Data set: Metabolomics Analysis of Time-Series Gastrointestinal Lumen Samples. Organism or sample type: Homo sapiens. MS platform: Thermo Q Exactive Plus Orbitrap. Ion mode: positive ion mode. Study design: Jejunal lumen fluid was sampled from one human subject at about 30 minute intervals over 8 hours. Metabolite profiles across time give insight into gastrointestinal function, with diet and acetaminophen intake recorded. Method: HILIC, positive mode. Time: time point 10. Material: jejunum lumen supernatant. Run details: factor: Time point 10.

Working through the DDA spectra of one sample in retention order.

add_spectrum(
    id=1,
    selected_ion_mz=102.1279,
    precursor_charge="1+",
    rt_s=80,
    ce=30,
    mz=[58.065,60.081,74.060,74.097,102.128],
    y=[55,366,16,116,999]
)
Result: Ion formula C6H16N+; adduct and structure open. Likely class: Organonitrogen compounds. Estimated probability 1.00.

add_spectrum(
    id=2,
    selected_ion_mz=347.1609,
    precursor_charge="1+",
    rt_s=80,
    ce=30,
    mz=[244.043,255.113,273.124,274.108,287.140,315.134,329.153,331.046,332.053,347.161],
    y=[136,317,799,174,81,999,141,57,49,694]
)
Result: Main product ions: 315.134 C17H19N2O4+, 287.140 C16H19N2O3+, 274.108 C15H16NO4+, 273.124 C15H17N2O3+, 255.113 C15H15N2O2+. Ion formula C18H23N2O5+; adduct and structure open. Estimated probability 0.99.

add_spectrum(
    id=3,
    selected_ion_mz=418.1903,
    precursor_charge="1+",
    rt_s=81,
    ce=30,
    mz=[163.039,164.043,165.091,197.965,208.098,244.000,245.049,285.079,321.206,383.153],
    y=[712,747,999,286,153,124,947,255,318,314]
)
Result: No confident match or formula.

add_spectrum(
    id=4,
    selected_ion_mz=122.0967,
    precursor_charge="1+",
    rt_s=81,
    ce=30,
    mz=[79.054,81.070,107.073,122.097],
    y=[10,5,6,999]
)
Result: Fragment formulas: 81.070 C6H9+, 79.054 C6H7+. Ion formula C8H12N+; adduct and structure open. Estimated probability 1.00.

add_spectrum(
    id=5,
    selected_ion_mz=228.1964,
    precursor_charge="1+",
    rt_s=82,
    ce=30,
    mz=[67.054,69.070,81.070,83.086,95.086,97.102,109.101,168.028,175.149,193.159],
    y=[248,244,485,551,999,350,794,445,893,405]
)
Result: Ion formula C13H26NO2+; adduct and structure open. Likely class: Fatty Acyls. Estimated probability 1.00.

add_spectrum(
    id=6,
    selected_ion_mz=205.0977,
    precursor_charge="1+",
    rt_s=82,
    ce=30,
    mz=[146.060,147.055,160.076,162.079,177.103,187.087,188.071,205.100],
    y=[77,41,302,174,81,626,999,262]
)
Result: Peaks explained: 188.071 C11H10NO2+, 187.087 C11H11N2O+, 177.103 C10H13N2O+, 160.076 C10H10NO+. Ion formula C11H13N2O2+; adduct and structure open. Estimated probability 1.00.

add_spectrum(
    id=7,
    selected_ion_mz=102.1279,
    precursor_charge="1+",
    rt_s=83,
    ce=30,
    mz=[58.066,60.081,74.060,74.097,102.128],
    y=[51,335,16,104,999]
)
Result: Fragments: 74.097 C4H12N+, 60.081 C3H10N+, 58.066 C3H8N+. Ion formula C6H16N+; adduct and structure open. Likely class: Organonitrogen compounds. Estimated probability 1.00.

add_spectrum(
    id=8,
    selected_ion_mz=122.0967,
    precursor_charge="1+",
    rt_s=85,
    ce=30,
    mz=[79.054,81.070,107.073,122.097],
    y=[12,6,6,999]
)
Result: Ion formula C8H12N+; adduct and structure open. Estimated probability 1.00.

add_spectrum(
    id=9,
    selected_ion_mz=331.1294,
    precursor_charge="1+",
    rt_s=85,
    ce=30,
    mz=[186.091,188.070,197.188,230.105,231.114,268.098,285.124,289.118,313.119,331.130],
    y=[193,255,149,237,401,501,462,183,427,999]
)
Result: Peaks explained: 313.119 C17H17N2O4+, 285.124 C16H17N2O3+, 268.098 C16H14NO3+, 231.114 C13H15N2O2+, 188.070 C11H10NO2+, 186.091 C12H12NO+. Ion formula C17H19N2O5+; adduct and structure open. Estimated probability 0.99.

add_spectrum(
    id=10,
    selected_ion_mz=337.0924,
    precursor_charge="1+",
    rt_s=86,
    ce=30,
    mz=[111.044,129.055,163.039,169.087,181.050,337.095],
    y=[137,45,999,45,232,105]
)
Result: Peaks explained: 181.050 C9H9O4+, 163.039 C9H7O3+. Ion formula C16H17O8+; adduct and structure open. Estimated probability 1.00.

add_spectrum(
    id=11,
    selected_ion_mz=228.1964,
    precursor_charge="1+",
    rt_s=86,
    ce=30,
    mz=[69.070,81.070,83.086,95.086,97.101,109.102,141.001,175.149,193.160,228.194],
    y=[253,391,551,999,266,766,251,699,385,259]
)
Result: Ion formula C13H26NO2+; adduct and structure open. Likely class: Fatty Acyls. Estimated probability 1.00.

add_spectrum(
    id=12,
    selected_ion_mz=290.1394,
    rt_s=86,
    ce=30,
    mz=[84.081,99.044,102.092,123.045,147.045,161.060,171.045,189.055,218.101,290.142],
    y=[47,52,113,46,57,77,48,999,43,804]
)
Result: No annotation.

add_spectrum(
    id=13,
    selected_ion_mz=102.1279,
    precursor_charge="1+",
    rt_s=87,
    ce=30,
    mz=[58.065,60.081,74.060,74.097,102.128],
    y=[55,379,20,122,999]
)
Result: Ion formula C6H16N+; adduct and structure open. Likely class: Organonitrogen compounds. Estimated probability 1.00.

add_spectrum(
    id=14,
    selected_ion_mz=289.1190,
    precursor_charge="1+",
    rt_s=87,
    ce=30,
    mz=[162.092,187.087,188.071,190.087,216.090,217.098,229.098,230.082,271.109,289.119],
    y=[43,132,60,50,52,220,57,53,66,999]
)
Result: Ion formula C15H17N2O4+; adduct and structure open. Estimated probability 1.00.

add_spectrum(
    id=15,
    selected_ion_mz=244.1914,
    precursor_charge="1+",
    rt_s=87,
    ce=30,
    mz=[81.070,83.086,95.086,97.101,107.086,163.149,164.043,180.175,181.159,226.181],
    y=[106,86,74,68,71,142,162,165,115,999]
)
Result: Ion C13H26NO3+, likely [M+H]+ of C13H25NO3; structure open. Likely class: Fatty Acyls. Estimated probability 0.96.
Possible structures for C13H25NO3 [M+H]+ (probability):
13-amino-13-oxotridecanoic acid, NC(=O)CCCCCCCCCCCC(=O)O (in silico), p=0.21
none of these, p=0.79

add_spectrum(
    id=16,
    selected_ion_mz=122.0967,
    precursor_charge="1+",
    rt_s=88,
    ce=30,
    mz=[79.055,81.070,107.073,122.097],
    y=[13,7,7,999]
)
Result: Ion formula C8H12N+; adduct and structure open. Estimated probability 1.00.

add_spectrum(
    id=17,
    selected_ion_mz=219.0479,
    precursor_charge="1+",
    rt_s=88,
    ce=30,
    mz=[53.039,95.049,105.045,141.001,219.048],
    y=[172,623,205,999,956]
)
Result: Peaks explained: 141.001 C6H5O2S+, 95.049 C6H7O+, 53.039 C4H5+. Ion C12H11O2S+, likely [M+H]+ of C12H10O2S; structure open. Likely class: Benzene and substituted derivatives. Estimated probability 1.00.
Possible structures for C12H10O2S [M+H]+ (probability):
Diphenylsulfone, O=S(=O)(c1ccccc1)c1ccccc1, p=0.45
none of these, p=0.55

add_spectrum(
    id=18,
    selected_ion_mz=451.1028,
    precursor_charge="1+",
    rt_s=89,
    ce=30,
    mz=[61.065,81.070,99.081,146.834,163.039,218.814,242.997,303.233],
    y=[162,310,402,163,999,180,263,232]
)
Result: Ion formula C16H23N2O11S+; adduct and structure open. Another ion of the same compound would help confirm this. Estimated probability 0.93.

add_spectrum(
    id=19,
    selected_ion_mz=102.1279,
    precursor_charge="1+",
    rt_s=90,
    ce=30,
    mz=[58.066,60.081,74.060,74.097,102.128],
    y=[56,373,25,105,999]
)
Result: Assigned ions: 74.097 C4H12N+, 60.081 C3H10N+, 58.066 C3H8N+. Ion formula C6H16N+; adduct and structure open. Likely class: Organonitrogen compounds. Estimated probability 1.00.

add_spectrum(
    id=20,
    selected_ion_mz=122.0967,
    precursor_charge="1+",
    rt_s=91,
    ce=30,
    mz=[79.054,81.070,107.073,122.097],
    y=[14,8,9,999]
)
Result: Ion formula C8H12N+; adduct and structure open. Likely class: Pyridines and derivatives. Estimated probability 1.00.
